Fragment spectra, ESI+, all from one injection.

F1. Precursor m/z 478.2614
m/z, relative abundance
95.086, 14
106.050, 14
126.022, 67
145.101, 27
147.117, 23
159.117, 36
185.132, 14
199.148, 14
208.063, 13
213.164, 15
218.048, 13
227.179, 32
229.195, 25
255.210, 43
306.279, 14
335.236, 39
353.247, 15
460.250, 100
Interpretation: Composition C26H40NO5S+; not identified further. Possibly formed in the source. (p = 1.00). tR 632 s.
Annotated peaks: 460.250 C26H38NO4S+ (H2O lost); 353.247 C24H33O2+; 335.236 C24H31O+; 306.279 C20H36NO+; 255.210 C19H27+; 229.195 C17H25+; 227.179 C17H23+; 218.048 C8H12NO4S+; 213.164 C16H21+; 208.063 C7H14NO4S+; 199.148 C15H19+; 185.132 C14H17+; 159.117 C12H15+; 147.117 C11H15+; 145.101 C11H13+; 126.022 C2H8NO3S+; 106.050 C3H8NO3+; 95.086 C7H11+

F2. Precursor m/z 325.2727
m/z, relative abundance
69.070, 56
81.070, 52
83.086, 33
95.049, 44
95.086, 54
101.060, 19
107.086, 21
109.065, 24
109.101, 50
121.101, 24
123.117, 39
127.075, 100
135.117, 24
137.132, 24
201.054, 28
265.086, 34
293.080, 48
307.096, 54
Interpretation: Composition C20H37O3+; not identified further. (p = 1.00). tR 632 s.
Annotated peaks: 137.132 C10H17+; 135.117 C10H15+; 127.075 C7H11O2+; 123.117 C9H15+; 121.101 C9H13+; 109.101 C8H13+; 109.065 C7H9O+; 107.086 C8H11+; 101.060 C5H9O2+; 95.086 C7H11+; 95.049 C6H7O+; 83.086 C6H11+; 81.070 C6H9+; 69.070 C5H9+

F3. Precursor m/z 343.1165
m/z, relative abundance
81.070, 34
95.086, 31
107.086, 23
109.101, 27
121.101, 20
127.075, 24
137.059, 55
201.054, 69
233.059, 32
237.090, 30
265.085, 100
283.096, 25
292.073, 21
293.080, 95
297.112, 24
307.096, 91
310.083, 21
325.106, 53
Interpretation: Composition C19H19O6+; not identified further. (p = 1.00). tR 633 s.
Annotated peaks: 325.106 C19H17O5+ (H2O lost); 310.083 C18H14O5+•; 307.096 C19H15O4+ (2 H2O lost); 297.112 C18H17O4+ (CH2O2 lost); 293.080 C18H13O4+ (CH6O2 lost); 292.073 C18H12O4+•; 283.096 C17H15O4+ (C2H4O2 lost); 265.085 C17H13O3+ (C2H6O3 lost); 237.090 C16H13O2+; 233.059 C16H9O2+; 201.054 C12H9O3+; 137.059 C8H9O2+; 127.075 C7H11O2+; 121.101 C9H13+; 109.101 C8H13+; 107.086 C8H11+; 95.086 C7H11+; 81.070 C6H9+

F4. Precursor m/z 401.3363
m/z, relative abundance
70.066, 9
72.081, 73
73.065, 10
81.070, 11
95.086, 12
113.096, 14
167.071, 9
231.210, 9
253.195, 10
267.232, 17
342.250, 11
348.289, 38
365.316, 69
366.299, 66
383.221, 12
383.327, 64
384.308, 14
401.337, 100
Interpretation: Likely formula C22H44N2O4 ([M+H]+, ion C22H45N2O4+). (p = 0.93). tR 634 s.
Annotated peaks: 401.337 C22H45N2O4+ precursor; 383.327 C22H43N2O3+ (H2O lost); 366.299 C22H40NO3+ (H2O + NH3 lost); 365.316 C22H41N2O2+ (2 H2O lost); 348.289 C22H38NO2+ (2 H2O + NH3 lost); 267.232 C17H31O2+; 167.071 C9H11O3+; 113.096 C7H13O+; 95.086 C7H11+; 81.070 C6H9+; 73.065 C4H9O+; 72.081 C4H10N+; 70.066 C4H8N+

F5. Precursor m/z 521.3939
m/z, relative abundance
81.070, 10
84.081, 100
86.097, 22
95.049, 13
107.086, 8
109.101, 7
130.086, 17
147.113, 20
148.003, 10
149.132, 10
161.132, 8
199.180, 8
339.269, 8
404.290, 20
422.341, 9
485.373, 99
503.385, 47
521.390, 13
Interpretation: Likely formula C30H52N2O5 ([M+H]+, ion C30H53N2O5+). (p = 0.90). tR 635 s.
Annotated peaks: 521.390 C30H53N2O5+ precursor; 503.385 C30H51N2O4+ (H2O lost); 485.373 C30H49N2O3+ (2 H2O lost); 422.341 C29H44NO+ (CH9NO4 lost); 199.180 C11H23N2O+; 161.132 C12H17+; 149.132 C11H17+; 147.113 C6H15N2O2+; 130.086 C6H12NO2+; 109.101 C8H13+; 107.086 C8H11+; 95.049 C6H7O+; 86.097 C5H12N+; 84.081 C5H10N+; 81.070 C6H9+

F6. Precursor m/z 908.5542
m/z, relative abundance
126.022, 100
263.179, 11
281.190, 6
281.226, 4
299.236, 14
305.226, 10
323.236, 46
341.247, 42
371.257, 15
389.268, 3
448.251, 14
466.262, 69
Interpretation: Not annotated. tR 636 s.

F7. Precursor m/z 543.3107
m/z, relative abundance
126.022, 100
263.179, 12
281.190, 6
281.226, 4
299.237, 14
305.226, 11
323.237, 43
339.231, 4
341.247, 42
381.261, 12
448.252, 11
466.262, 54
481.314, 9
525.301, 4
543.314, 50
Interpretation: No confident match or formula. tR 636 s.

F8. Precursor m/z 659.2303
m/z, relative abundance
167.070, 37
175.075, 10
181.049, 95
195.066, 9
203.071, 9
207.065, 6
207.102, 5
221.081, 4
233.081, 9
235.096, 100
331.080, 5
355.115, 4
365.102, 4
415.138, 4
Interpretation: Likely formula C33H38O14 ([M+H]+, ion C33H39O14+). (p = 0.93). tR 638 s.
Annotated peaks: 415.138 C22H23O8+; 365.102 C21H17O6+; 235.096 C13H15O4+; 233.081 C13H13O4+; 221.081 C12H13O4+; 207.102 C12H15O3+; 207.065 C11H11O4+; 203.071 C12H11O3+; 195.066 C10H11O4+; 181.049 C9H9O4+; 175.075 C11H11O2+; 167.070 C9H11O3+

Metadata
Sample origin: Mus musculus
Sample metadata: treatment: high-fat diet
Title: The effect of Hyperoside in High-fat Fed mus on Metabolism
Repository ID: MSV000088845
